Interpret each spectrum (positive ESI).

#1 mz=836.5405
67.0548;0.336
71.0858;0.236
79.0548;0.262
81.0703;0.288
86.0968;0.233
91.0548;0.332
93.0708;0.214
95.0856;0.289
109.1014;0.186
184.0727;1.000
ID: Ion C46H79NO10P+, likely [M+H]+ of C46H78NO10P; structure open. (p = 0.92).
Assigned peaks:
  67.0548 = C5H7+
  71.0858 = C5H11+
  79.0548 = C6H7+
  81.0703 = C6H9+
  86.0968 = C5H12N+
  91.0548 = C7H7+
  93.0708 = C7H9+
  95.0856 = C7H11+
  109.1014 = C8H13+
  184.0727 = C5H15NO4P+

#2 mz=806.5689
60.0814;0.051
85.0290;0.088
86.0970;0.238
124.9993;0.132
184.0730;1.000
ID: Level 3: PC 38:6 | C46H80NO8P | [M+H]+. Only the total of carbons and double bonds is known.
Assigned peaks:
  60.0814 = C3H10N+
  85.0290 = C4H5O2+
  86.0970 = C5H12N+
  124.9993 = C2H6O4P+
  184.0730 = C5H15NO4P+

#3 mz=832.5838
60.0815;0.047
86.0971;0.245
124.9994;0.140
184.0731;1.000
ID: [M+H]+ of PC 40:7, C48H82NO8P (rule-based lipid annotation).
Assigned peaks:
  60.0815 = C3H10N+
  86.0971 = C5H12N+
  124.9994 = C2H6O4P+
  184.0731 = C5H15NO4P+

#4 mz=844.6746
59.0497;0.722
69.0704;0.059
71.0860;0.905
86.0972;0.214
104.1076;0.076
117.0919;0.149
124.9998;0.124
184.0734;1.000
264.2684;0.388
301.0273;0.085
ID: Level 3: PC 40:1 | C48H94NO8P | [M+H]+.
Assigned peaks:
  59.0497 = C3H7O+
  69.0704 = C5H9+
  71.0860 = C5H11+
  86.0972 = C5H12N+
  104.1076 = C5H14NO+
  117.0919 = C6H13O2+
  124.9998 = C2H6O4P+
  184.0734 = C5H15NO4P+
  264.2684 = C18H34N+

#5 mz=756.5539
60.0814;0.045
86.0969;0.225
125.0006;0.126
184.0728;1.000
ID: Level 3: PC 34:3 | C42H78NO8P | [M+H]+. Sum composition; the individual chains are not resolved.
Assigned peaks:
  60.0814 = C3H10N+
  86.0969 = C5H12N+
  125.0006 = C2H6O4P+
  184.0728 = C5H15NO4P+

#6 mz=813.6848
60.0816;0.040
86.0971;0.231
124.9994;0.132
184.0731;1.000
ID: Lipid: SM 42:2;O2 (C47H93N2O6P, [M+H]+).
Assigned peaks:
  60.0816 = C3H10N+
  86.0971 = C5H12N+
  124.9994 = C2H6O4P+
  184.0731 = C5H15NO4P+

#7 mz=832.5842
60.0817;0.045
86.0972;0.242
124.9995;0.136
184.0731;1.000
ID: phosphatidylcholine; PC 40:7; C48H82NO8P; [M+H]+. Sum composition; the individual chains are not resolved.
Assigned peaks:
  60.0817 = C3H10N+
  86.0972 = C5H12N+
  124.9995 = C2H6O4P+
  184.0731 = C5H15NO4P+

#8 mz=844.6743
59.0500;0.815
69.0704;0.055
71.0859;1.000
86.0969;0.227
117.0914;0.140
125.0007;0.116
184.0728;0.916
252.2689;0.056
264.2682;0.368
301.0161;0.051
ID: Fragments are those of a phosphatidylcholine. Mass fits PC 40:1, C48H94NO8P, as [M+H]+. Sum composition; the individual chains are not resolved.
Assigned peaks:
  59.0500 = C3H7O+
  69.0704 = C5H9+
  71.0859 = C5H11+
  86.0969 = C5H12N+
  117.0914 = C6H13O2+
  125.0007 = C2H6O4P+
  184.0728 = C5H15NO4P+
  252.2689 = C17H34N+
  264.2682 = C18H34N+

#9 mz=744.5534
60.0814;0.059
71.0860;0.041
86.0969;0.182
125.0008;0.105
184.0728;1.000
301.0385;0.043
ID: Composition C41H79NO8P+; not identified further. Class: Glycerophospholipids. (p = 0.99).
Assigned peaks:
  60.0814 = C3H10N+
  71.0860 = C5H11+
  86.0969 = C5H12N+
  125.0008 = C2H6O4P+
  184.0728 = C5H15NO4P+

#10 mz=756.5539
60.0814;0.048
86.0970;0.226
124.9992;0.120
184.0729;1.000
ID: Level 3: PC 34:3 | C42H78NO8P | [M+H]+. Only the total of carbons and double bonds is known.
Assigned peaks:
  60.0814 = C3H10N+
  86.0970 = C5H12N+
  124.9992 = C2H6O4P+
  184.0729 = C5H15NO4P+

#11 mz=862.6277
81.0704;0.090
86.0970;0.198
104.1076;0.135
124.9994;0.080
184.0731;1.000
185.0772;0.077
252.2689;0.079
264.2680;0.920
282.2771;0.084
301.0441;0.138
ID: [M+H]+ of PC 42:6, C50H88NO8P (rule-based lipid annotation).
Assigned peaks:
  81.0704 = C6H9+
  86.0970 = C5H12N+
  104.1076 = C5H14NO+
  124.9994 = C2H6O4P+
  184.0731 = C5H15NO4P+
  252.2689 = C17H34N+
  264.2680 = C18H34N+

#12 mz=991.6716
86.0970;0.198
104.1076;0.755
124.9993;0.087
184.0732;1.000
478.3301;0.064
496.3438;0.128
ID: Composition C48H101N2O14P2+; not identified further. (p = 0.98).
Assigned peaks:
  86.0970 = C5H12N+
  104.1076 = C5H14NO+
  124.9993 = C2H6O4P+
  184.0732 = C5H15NO4P+
  496.3438 = C31H46NO4+

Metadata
Source given for the study: Rattus norvegicus
MS platform: Thermo Q Exactive HF-X Orbitrap
Method: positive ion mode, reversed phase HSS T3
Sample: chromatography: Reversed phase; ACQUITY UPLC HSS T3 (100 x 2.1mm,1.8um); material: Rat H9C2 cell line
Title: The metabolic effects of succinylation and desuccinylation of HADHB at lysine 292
